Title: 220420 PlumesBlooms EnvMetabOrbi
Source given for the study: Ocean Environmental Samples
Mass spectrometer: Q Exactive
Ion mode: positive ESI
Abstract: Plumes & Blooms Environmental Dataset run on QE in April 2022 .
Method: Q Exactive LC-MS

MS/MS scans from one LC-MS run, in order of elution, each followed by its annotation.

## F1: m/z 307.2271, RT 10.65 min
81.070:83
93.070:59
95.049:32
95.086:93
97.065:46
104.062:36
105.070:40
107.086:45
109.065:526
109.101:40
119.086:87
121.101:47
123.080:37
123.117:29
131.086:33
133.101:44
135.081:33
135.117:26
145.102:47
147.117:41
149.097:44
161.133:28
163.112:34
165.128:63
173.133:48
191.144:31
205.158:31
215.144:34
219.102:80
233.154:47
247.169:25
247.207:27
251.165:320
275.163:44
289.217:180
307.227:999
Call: Ion formula C19H31O3+; adduct and structure open. Estimated probability 1.00.
Peaks:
- 307.227: C19H31O3+ precursor
- 289.217: C19H29O2+ (H2O lost)
- 251.165: C15H23O3+ (C4H8 lost)
- 247.207: C17H27O+ (C2H4O2 lost)
- 247.169: C16H23O2+ (C3H8O lost)
- 233.154: C15H21O2+ (C4H10O lost)
- 205.158: C14H21O+
- 191.144: C13H19O+
- 173.133: C13H17+
- 165.128: C11H17O+
- 163.112: C11H15O+
- 161.133: C12H17+
- 149.097: C10H13O+
- 147.117: C11H15+
- 145.102: C11H13+
- 135.117: C10H15+
- 135.081: C9H11O+
- 133.101: C10H13+
- 131.086: C10H11+
- 123.117: C9H15+
- 123.080: C8H11O+
- 121.101: C9H13+
- 119.086: C9H11+
- 109.101: C8H13+
- 109.065: C7H9O+
- 107.086: C8H11+
- 105.070: C8H9+
- 97.065: C6H9O+
- 95.086: C7H11+
- 95.049: C6H7O+
- 93.070: C7H9+
- 81.070: C6H9+

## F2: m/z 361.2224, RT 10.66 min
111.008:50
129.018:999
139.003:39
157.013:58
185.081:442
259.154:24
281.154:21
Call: [M+H]+ of Tributyl citrate (C18H32O7); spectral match. CCCCOC(=O)CC(O)(CC(=O)OCCCC)C(=O)OCCCC. Class: Organic acids and derivatives > Carboxylic acids and derivatives.
Peaks:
- 185.081: C9H13O4+
- 157.013: C6H5O5+
- 129.018: C5H5O4+
- 111.008: C5H3O3+

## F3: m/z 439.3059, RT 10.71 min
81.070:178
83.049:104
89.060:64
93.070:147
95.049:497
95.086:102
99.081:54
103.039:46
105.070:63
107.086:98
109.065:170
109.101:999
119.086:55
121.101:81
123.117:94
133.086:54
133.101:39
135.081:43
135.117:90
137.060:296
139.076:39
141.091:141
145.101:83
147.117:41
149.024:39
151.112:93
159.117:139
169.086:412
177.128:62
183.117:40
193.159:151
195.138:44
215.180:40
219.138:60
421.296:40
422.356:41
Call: Ion formula C25H43O6+; adduct and structure open. Estimated probability 0.99.
Peaks:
- 219.138: C14H19O2+
- 195.138: C12H19O2+
- 193.159: C13H21O+
- 183.117: C14H15+
- 177.128: C12H17O+
- 169.086: C9H13O3+
- 159.117: C12H15+
- 151.112: C10H15O+
- 147.117: C11H15+
- 145.101: C11H13+
- 141.091: C8H13O2+
- 137.060: C8H9O2+
- 135.117: C10H15+
- 135.081: C9H11O+
- 123.117: C9H15+
- 121.101: C9H13+
- 119.086: C9H11+
- 109.101: C8H13+
- 109.065: C7H9O+
- 107.086: C8H11+
- 105.070: C8H9+
- 103.039: C4H7O3+
- 99.081: C6H11O+
- 95.086: C7H11+
- 95.049: C6H7O+
- 93.070: C7H9+
- 83.049: C5H7O+
- 81.070: C6H9+

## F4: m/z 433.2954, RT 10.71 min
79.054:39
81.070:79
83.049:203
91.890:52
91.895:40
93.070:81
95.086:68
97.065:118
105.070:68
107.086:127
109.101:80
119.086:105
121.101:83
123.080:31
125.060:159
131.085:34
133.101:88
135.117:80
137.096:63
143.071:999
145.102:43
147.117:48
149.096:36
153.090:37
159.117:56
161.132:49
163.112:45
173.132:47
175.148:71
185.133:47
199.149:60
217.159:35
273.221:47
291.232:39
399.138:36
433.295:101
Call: Ion formula C26H41O5+; adduct and structure open. Estimated probability 1.00.
Peaks:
- 433.295: C26H41O5+ precursor
- 273.221: C19H29O+
- 199.149: C15H19+
- 185.133: C14H17+
- 175.148: C13H19+
- 173.132: C13H17+
- 163.112: C11H15O+
- 161.132: C12H17+
- 159.117: C12H15+
- 147.117: C11H15+
- 145.102: C11H13+
- 143.071: C7H11O3+
- 137.096: C9H13O+
- 135.117: C10H15+
- 133.101: C10H13+
- 125.060: C7H9O2+
- 121.101: C9H13+
- 119.086: C9H11+
- 109.101: C8H13+
- 107.086: C8H11+
- 105.070: C8H9+
- 97.065: C6H9O+
- 95.086: C7H11+
- 93.070: C7H9+
- 83.049: C5H7O+
- 81.070: C6H9+

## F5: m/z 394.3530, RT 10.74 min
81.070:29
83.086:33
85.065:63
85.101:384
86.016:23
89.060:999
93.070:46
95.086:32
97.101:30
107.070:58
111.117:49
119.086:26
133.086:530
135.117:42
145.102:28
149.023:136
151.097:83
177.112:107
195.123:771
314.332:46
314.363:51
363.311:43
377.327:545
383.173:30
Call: Likely formula C21H44O5 ([M+NH4]+, ion C21H48NO5+). Likely class: Organooxygen compounds. Estimated probability 0.93.
Possible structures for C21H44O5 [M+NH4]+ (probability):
- 2-[2-[2-(2-tridecoxyethoxy)ethoxy]ethoxy]ethanol, CCCCCCCCCCCCCOCCOCCOCCOCCO (13%)
- 2-[2-[2-(2-tridecan-7-yloxyethoxy)ethoxy]ethoxy]ethanol, CCCCCCC(CCCCCC)OCCOCCOCCOCCO (6%)
- CCCCCCCCCCCC(C)OCCOCCOCCOCCO (in silico) (4%)
- something else (77%)
Peaks:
- 377.327: C21H45O5+ (NH3 lost)
- 363.311: C20H43O5+ (CH5N lost)
- 195.123: C8H19O5+
- 151.097: C6H15O4+
- 135.117: C10H15+
- 111.117: C8H15+
- 107.070: C4H11O3+
- 93.070: C7H9+
- 85.101: C6H13+
- 85.065: C5H9O+

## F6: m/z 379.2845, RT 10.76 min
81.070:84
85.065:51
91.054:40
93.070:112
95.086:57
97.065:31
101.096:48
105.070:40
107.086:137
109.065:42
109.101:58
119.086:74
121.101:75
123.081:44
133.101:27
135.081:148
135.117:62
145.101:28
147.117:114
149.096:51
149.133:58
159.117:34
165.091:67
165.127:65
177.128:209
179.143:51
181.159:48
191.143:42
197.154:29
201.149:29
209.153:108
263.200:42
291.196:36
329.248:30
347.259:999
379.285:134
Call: Ion formula C23H39O4+; adduct and structure open. Estimated probability 0.99.
Peaks:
- 379.285: C23H39O4+ precursor
- 347.259: C22H35O3+ (CH4O lost)
- 263.200: C17H27O2+
- 209.153: C13H21O2+
- 191.143: C13H19O+
- 181.159: C12H21O+
- 179.143: C12H19O+
- 177.128: C12H17O+
- 165.127: C11H17O+
- 165.091: C10H13O2+
- 149.133: C11H17+
- 149.096: C10H13O+
- 147.117: C11H15+
- 135.117: C10H15+
- 135.081: C9H11O+
- 123.081: C8H11O+
- 121.101: C9H13+
- 119.086: C9H11+
- 109.101: C8H13+
- 109.065: C7H9O+
- 107.086: C8H11+
- 105.070: C8H9+
- 101.096: C6H13O+
- 95.086: C7H11+
- 93.070: C7H9+
- 85.065: C5H9O+
- 81.070: C6H9+

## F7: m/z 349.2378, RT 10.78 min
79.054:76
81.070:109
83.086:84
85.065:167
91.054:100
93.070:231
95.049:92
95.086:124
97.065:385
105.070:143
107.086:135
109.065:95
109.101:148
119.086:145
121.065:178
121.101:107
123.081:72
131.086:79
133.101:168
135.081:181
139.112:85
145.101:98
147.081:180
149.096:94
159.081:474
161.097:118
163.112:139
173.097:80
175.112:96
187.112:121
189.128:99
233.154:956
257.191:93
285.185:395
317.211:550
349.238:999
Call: Ion formula C21H33O4+; adduct and structure open. Estimated probability 1.00.
Peaks:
- 349.238: C21H33O4+ precursor
- 317.211: C20H29O3+ (CH4O lost)
- 285.185: C19H25O2+ (C2H8O2 lost)
- 257.191: C18H25O+ (C3H8O3 lost)
- 233.154: C15H21O2+
- 189.128: C13H17O+
- 187.112: C13H15O+
- 175.112: C12H15O+
- 173.097: C12H13O+
- 163.112: C11H15O+
- 161.097: C11H13O+
- 159.081: C11H11O+
- 149.096: C10H13O+
- 147.081: C10H11O+
- 145.101: C11H13+
- 139.112: C9H15O+
- 135.081: C9H11O+
- 133.101: C10H13+
- 131.086: C10H11+
- 123.081: C8H11O+
- 121.101: C9H13+
- 121.065: C8H9O+
- 119.086: C9H11+
- 109.101: C8H13+
- 109.065: C7H9O+
- 107.086: C8H11+
- 105.070: C8H9+
- 97.065: C6H9O+
- 95.086: C7H11+
- 95.049: C6H7O+
- 93.070: C7H9+
- 91.054: C7H7+
- 85.065: C5H9O+
- 83.086: C6H11+
- 81.070: C6H9+
- 79.054: C6H7+

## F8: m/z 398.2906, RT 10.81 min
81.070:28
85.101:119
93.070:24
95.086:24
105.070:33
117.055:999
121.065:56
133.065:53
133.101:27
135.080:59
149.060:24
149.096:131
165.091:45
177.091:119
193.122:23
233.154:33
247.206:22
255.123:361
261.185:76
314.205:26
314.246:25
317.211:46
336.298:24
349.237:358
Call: Likely formula C22H36O5 ([M+NH4]+, ion C22H40NO5+). Estimated probability 0.95.
Peaks:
- 349.237: C21H33O4+ (CH7NO lost)
- 317.211: C20H29O3+ (C2H11NO2 lost)
- 255.123: C13H19O5+
- 177.091: C11H13O2+
- 165.091: C10H13O2+
- 149.096: C10H13O+
- 135.080: C9H11O+
- 133.065: C9H9O+
- 121.065: C8H9O+
- 117.055: C5H9O3+
- 85.101: C6H13+

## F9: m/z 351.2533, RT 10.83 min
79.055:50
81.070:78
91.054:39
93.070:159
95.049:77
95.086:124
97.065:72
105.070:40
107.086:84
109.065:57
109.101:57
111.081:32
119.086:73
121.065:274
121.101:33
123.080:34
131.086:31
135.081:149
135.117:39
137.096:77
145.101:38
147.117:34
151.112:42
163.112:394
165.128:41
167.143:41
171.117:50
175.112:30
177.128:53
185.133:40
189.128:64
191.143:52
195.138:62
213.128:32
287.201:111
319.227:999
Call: Likely formula C21H34O4 ([M+H]+, ion C21H35O4+). Estimated probability 0.94.
Peaks:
- 319.227: C20H31O3+ (CH4O lost)
- 287.201: C19H27O2+ (C2H8O2 lost)
- 195.138: C12H19O2+
- 191.143: C13H19O+
- 189.128: C13H17O+
- 185.133: C14H17+
- 177.128: C12H17O+
- 171.117: C13H15+
- 167.143: C11H19O+
- 165.128: C11H17O+
- 163.112: C11H15O+
- 151.112: C10H15O+
- 137.096: C9H13O+
- 135.081: C9H11O+
- 121.065: C8H9O+
- 119.086: C9H11+
- 109.101: C8H13+
- 109.065: C7H9O+
- 107.086: C8H11+
- 97.065: C6H9O+
- 95.086: C7H11+
- 95.049: C6H7O+
- 93.070: C7H9+
- 81.070: C6H9+
- 79.055: C6H7+

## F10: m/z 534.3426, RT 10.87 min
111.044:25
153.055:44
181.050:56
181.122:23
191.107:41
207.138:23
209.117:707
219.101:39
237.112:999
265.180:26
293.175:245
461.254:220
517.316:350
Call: Likely formula C30H44O7 ([M+NH4]+, ion C30H48NO7+). Estimated probability 0.93.
Peaks:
- 517.316: C30H45O7+ (NH3 lost)
- 461.254: C26H37O7+ (C4H11N lost)
- 293.175: C17H25O4+
- 237.112: C13H17O4+
- 209.117: C12H17O3+
- 191.107: C12H15O2+
- 181.050: C9H9O4+
- 153.055: C8H9O3+

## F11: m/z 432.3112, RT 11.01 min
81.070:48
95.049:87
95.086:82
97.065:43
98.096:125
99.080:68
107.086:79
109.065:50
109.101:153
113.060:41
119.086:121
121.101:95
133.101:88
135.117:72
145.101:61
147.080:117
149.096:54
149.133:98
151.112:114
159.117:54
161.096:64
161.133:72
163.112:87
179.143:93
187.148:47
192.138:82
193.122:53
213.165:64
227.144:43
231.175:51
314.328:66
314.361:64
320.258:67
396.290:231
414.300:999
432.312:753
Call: Ion formula C26H42NO4+; adduct and structure open. Estimated probability 1.00.
Peaks:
- 432.312: C26H42NO4+ precursor
- 414.300: C26H40NO3+ (H2O lost)
- 396.290: C26H38NO2+ (2 H2O lost)
- 320.258: C20H34NO2+
- 231.175: C16H23O+
- 227.144: C16H19O+
- 193.122: C12H17O2+
- 192.138: C12H18NO+
- 187.148: C14H19+
- 179.143: C12H19O+
- 163.112: C11H15O+
- 161.133: C12H17+
- 161.096: C11H13O+
- 159.117: C12H15+
- 151.112: C10H15O+
- 149.133: C11H17+
- 149.096: C10H13O+
- 147.080: C10H11O+
- 145.101: C11H13+
- 135.117: C10H15+
- 133.101: C10H13+
- 121.101: C9H13+
- 119.086: C9H11+
- 113.060: C6H9O2+
- 109.101: C8H13+
- 109.065: C7H9O+
- 107.086: C8H11+
- 99.080: C6H11O+
- 98.096: C6H12N+
- 97.065: C6H9O+
- 95.086: C7H11+
- 95.049: C6H7O+
- 81.070: C6H9+

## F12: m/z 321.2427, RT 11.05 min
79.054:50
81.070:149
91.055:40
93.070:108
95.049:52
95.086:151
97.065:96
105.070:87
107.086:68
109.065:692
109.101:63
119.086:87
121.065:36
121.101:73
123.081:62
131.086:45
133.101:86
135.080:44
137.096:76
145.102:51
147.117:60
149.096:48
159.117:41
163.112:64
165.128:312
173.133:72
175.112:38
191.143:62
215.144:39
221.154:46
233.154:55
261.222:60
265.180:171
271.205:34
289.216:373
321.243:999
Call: Likely formula C20H32O3 ([M+H]+, ion C20H33O3+). Estimated probability 0.84.
Peaks:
- 321.243: C20H33O3+ precursor
- 289.216: C19H29O2+ (CH4O lost)
- 271.205: C19H27O+ (CH6O2 lost)
- 265.180: C16H25O3+ (C4H8 lost)
- 261.222: C18H29O+ (C2H4O2 lost)
- 233.154: C15H21O2+ (C5H12O lost)
- 221.154: C14H21O2+
- 191.143: C13H19O+
- 175.112: C12H15O+
- 173.133: C13H17+
- 165.128: C11H17O+
- 163.112: C11H15O+
- 159.117: C12H15+
- 149.096: C10H13O+
- 147.117: C11H15+
- 145.102: C11H13+
- 137.096: C9H13O+
- 135.080: C9H11O+
- 133.101: C10H13+
- 131.086: C10H11+
- 123.081: C8H11O+
- 121.101: C9H13+
- 121.065: C8H9O+
- 119.086: C9H11+
- 109.101: C8H13+
- 109.065: C7H9O+
- 107.086: C8H11+
- 105.070: C8H9+
- 97.065: C6H9O+
- 95.086: C7H11+
- 95.049: C6H7O+
- 93.070: C7H9+
- 91.055: C7H7+
- 81.070: C6H9+
- 79.054: C6H7+

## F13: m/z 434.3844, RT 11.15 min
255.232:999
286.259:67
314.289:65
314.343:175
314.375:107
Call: Unknown.

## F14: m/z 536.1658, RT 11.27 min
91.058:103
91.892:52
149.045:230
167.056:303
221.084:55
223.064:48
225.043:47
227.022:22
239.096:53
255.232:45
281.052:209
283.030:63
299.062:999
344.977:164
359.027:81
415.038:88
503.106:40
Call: No annotation.

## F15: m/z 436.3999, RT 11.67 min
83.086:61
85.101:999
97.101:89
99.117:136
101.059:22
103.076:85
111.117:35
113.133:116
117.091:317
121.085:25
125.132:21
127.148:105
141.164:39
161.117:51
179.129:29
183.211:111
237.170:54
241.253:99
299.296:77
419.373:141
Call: Likely formula C24H50O5 ([M+NH4]+, ion C24H54NO5+). Likely class: Organooxygen compounds. Estimated probability 0.98.
Possible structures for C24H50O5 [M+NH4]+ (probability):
- CCCCCCCCCCCCCOCC(C)OCC(C)OCC(C)OCCO (in silico) (7%)
- CCCCCCCCCCCCCOCC(C)OCC(C)OCCOCCOC (in silico) (6%)
- something else (87%)
Peaks:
- 419.373: C24H51O5+ (NH3 lost)
- 237.170: C11H25O5+
- 183.211: C13H27+
- 161.117: C8H17O3+
- 127.148: C9H19+
- 117.091: C6H13O2+
- 113.133: C8H17+
- 103.076: C5H11O2+
- 99.117: C7H15+
- 97.101: C7H13+
- 85.101: C6H13+
- 83.086: C6H11+

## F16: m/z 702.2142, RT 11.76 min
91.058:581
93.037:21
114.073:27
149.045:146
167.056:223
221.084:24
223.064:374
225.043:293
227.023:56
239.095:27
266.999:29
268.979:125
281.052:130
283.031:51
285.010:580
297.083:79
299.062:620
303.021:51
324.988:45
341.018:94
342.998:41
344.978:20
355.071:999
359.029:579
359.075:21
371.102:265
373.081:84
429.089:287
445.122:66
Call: Unknown.

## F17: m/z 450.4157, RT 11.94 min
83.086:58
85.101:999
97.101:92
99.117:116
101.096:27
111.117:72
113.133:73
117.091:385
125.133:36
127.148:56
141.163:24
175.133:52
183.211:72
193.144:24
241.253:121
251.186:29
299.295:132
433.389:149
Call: Likely formula C25H52O5 ([M+NH4]+, ion C25H56NO5+). Likely class: Organooxygen compounds. Estimated probability 0.97.
Possible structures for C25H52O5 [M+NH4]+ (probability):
- CCCCCCCCCCCCCOCC(C)OCC(C)OCC(C)OCC(C)O (in silico) (17%)
- CC(C)CCCCCCCCCCOCC(C)OCC(C)OCC(C)OCC(C)O (in silico) (3%)
- something else (80%)
Peaks:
- 433.389: C25H53O5+ (NH3 lost)
- 241.253: C16H33O+
- 183.211: C13H27+
- 175.133: C9H19O3+
- 127.148: C9H19+
- 117.091: C6H13O2+
- 113.133: C8H17+
- 111.117: C8H15+
- 99.117: C7H15+
- 97.101: C7H13+
- 85.101: C6H13+
- 83.086: C6H11+

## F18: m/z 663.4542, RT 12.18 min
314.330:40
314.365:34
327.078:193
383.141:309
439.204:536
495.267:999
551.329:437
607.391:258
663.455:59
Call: Tris(2,4-di-tert-butylphenyl)phosphate, C42H63O4P, [M+H]+, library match (level 2). SMILES CC(C)(C)c1ccc(OP(=O)(Oc2ccc(C(C)(C)C)cc2C(C)(C)C)Oc2ccc(C(C)(C)C)cc2C(C)(C)C)c(C(C)(C)C)c1. Compound class: Organic phosphoric acids and derivatives.
Peaks:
- 663.455: C42H64O4P+ precursor
- 607.391: C38H56O4P+ (C4H8 lost)
- 551.329: C34H48O4P+
- 495.267: C30H40O4P+
- 439.204: C26H32O4P+
- 383.141: C22H24O4P+
